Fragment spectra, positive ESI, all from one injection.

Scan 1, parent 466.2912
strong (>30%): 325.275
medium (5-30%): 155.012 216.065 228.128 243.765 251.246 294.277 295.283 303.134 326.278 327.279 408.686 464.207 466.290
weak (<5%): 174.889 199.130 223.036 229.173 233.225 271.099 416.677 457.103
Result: Level 3: LPE 17:1 | C22H44NO7P | [M+H]+. RT 278 s.
Peak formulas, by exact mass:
  466.290: C22H45NO7P+ (precursor)
  325.275: C20H37O3+ loss of C2H8NO4P
  294.277: C19H36NO+ loss of C3H9O6P
  233.225: C17H29+
  199.130: C11H19O3+

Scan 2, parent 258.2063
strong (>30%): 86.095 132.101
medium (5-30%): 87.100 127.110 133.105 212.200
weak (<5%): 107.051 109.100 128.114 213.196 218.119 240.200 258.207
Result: Likely formula C14H27NO3 ([M+H]+, ion C14H28NO3+). Likely class: Carboxylic acids and derivatives. RT 225 s.
Candidates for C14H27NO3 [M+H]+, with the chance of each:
  Leu-C8:0, CCCCCCCC(=O)NC(CC(C)C)C(=O)O, p=14%
  3-methyl-2-(octanoylamino)pentanoic acid, CCCCCCCC(=O)NC(C(=O)O)C(C)CC (in silico), p=6%
  something else, p=80%
Peak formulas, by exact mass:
  258.207: C14H28NO3+ (precursor)
  212.200: C13H26NO+ loss of CH2O2
  132.101: C6H14NO2+ loss of C8H14O
  127.110: C8H15O+ loss of C6H13NO2
  86.095: C5H12N+ loss of C9H16O3

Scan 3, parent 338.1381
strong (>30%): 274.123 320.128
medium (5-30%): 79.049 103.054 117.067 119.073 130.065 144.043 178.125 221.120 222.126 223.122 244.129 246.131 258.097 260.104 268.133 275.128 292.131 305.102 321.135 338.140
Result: Ion formula C20H20NO4+; adduct and structure open. RT 198 s.
Peak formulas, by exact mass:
  338.140: C20H20NO4+ (precursor)
  320.128: C20H18NO3+ loss of H2O
  292.131: C19H18NO2+ loss of CH2O2
  274.123: C19H16NO+ loss of CH2O2 + H2O
  268.133: C17H18NO2+ loss of C3H2O2
  260.104: C18H14NO+ loss of C2H6O3
  222.126: C16H16N+ loss of C4H4O4
  144.043: C9H6NO+ loss of C11H14O3
  130.065: C9H8N+
  103.054: C8H7+

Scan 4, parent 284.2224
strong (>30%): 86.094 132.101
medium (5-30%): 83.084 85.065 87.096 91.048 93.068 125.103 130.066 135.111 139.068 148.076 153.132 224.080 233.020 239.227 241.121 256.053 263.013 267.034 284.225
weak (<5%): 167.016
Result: Likely formula C16H29NO3 ([M+H]+, ion C16H30NO3+). Likely class: Carboxylic acids and derivatives. RT 244 s.
Peak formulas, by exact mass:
  148.076: C9H10NO+ loss of C7H20O2
  132.101: C6H14NO2+ loss of C10H16O
  93.068: C7H9+ loss of C9H21NO3
  86.094: C5H12N+ loss of C11H18O3
  85.065: C5H9O+ loss of C11H21NO2
  83.084: C6H11+

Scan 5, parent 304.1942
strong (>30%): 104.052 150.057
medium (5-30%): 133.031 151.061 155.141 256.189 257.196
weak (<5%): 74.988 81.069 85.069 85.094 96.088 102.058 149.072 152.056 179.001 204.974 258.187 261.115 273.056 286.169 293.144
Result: C15H29NO3S, [M+H]+: CCCCCCCCCC(=O)NC(CCSC)C(=O)O or an isomer (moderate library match). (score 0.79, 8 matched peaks). RT 246 s.
Peak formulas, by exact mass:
  258.187: C14H28NOS+ loss of CH2O2
  256.189: C14H26NO3+ loss of CH4S
  155.141: C10H19O+ loss of C5H11NO2S
  150.057: C5H12NO2S+ loss of C10H18O
  133.031: C5H9O2S+ loss of C10H21NO
  104.052: C4H10NS+
  81.069: C6H9+

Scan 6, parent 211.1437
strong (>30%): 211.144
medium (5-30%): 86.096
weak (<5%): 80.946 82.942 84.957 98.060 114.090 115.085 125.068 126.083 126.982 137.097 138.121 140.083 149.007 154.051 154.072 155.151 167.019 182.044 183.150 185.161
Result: Ion formula C11H19N2O2+; adduct and structure open. Likely class: Carboxylic acids and derivatives. RT 329 s.
Candidates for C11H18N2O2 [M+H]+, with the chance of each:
  Cyclo(proline-leucine), CC(C)CC1NC(=O)C2CCCN2C1=O, p=9%
  CCCCC1NC(=O)C2CCCN2C1=O, p=8%
  something else, p=83%
Peak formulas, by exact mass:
  211.144: C11H19N2O2+ (precursor)
  137.097: C9H13O+ loss of C2H6N2O
  115.085: C5H11N2O+ loss of C6H8O
  114.090: C6H12NO+ loss of C5H7NO
  98.060: C5H8NO+ loss of C6H11NO
  86.096: C5H12N+ loss of C6H7NO2

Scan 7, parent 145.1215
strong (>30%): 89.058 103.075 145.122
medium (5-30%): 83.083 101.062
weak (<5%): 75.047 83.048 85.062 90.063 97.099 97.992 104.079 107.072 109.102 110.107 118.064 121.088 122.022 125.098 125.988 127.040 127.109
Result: Likely formula C8H16O2 ([M+H]+, ion C8H17O2+). Likely class: Fatty Acyls. RT 209 s.
Candidates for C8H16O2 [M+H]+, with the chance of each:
  octanoate, CCCCCCCC(=O)O, p=35%
  Methyl heptanoate, CCCCCCC(=O)OC, p=16%
  6-Methylheptanoic acid, CC(C)CCCCC(=O)O, p=5%
  2-Methylheptanoic acid, CCCCCC(C)C(=O)O, p=4%
  5-Methylheptanoic acid, CCC(C)CCCC(=O)O, p=4%
  something else, p=36%
Peak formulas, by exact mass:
  145.122: C8H17O2+ (precursor)
  109.102: C8H13+ loss of 2 H2O
  103.075: C5H11O2+ loss of C3H6
  97.099: C7H13+ loss of CH4O2
  83.083: C6H11+ loss of C2H6O2
  83.048: C5H7O+ loss of C3H10O

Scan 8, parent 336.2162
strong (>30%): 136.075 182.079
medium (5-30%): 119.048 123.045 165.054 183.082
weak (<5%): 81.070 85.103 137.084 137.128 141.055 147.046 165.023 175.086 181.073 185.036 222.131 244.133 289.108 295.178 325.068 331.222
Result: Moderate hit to C10:0 N-Acyl Tyrosine, CCCCCCCCCC(=O)NC(Cc1ccc(O)cc1)C(=O)O; C19H29NO4 as [M+H]+. The formula is firmer than the structure. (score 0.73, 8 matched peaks). RT 227 s.
Peak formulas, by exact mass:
  182.079: C9H12NO3+ loss of C10H18O
  165.054: C9H9O3+ loss of C10H21NO
  136.075: C8H10NO+
  123.045: C7H7O2+
  119.048: C8H7O+
  81.070: C6H9+

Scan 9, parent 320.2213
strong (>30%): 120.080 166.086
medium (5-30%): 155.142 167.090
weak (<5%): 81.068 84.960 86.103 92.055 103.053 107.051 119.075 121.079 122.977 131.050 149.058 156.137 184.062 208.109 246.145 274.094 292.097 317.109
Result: [M+H]+ of C19H29NO3. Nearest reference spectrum Phe-C10:0, C(=O)(O)C(Cc1ccccc1)NC(=O)CCCCCCCCC; the fit is partial, so an isomer is as likely. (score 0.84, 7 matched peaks). RT 268 s.
Peak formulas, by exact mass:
  166.086: C9H12NO2+ loss of C10H18O
  155.142: C10H19O+ loss of C9H11NO2
  149.058: C9H9O2+ loss of C10H21NO
  120.080: C8H10N+
  103.053: C8H7+
  81.068: C6H9+

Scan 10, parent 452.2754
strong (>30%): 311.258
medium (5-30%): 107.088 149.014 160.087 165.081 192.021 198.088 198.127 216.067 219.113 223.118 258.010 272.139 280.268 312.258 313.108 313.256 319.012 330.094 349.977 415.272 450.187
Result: Fragments are those of a lysophosphatidylethanolamine. Mass fits LPE 16:1, C21H42NO7P, as [M+H]+. Double-bond position and branching are not determined. RT 251 s.
Peak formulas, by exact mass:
  311.258: C19H35O3+ loss of C2H8NO4P
  219.113: C10H20O3P+
  198.127: C14H16N+
  198.088: C6H17NO4P+

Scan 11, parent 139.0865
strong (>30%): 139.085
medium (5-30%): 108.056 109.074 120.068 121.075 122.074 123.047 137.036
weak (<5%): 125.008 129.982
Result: Likely formula C7H10N2O ([M+H]+, ion C7H11N2O+). RT 274 s.
Candidates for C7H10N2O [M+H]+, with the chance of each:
  4,4a,5,8-tetrahydro-2H-pyrido[2,3-d][1,3]oxazine, C1=CNC2=NCOCC2C1, p=14%
  (1-ethenyl-5-methylpyrazol-4-yl)methanol, C=Cn1ncc(CO)c1C, p=5%
  (5,6-dimethylpyridazin-4-yl)methanol, Cc1nncc(CO)c1C, p=5%
  something else, p=76%
Peak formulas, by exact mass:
  139.085: C7H11N2O+ (precursor)
  121.075: C7H9N2+ loss of H2O
  109.074: C6H9N2+ loss of CH2O

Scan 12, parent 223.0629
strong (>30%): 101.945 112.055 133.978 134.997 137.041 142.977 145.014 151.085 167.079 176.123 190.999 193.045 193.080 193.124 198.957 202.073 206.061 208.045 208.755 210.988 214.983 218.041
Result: Unknown. RT 253 s.

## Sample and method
Source: Escherichia coli
Acquired on: maXis 4G
Extract: solid-phase extraction, methanol eluate
Medium: tryptic soy broth
Material: culture supernatant
Study: AMG Bloom Attack
Repository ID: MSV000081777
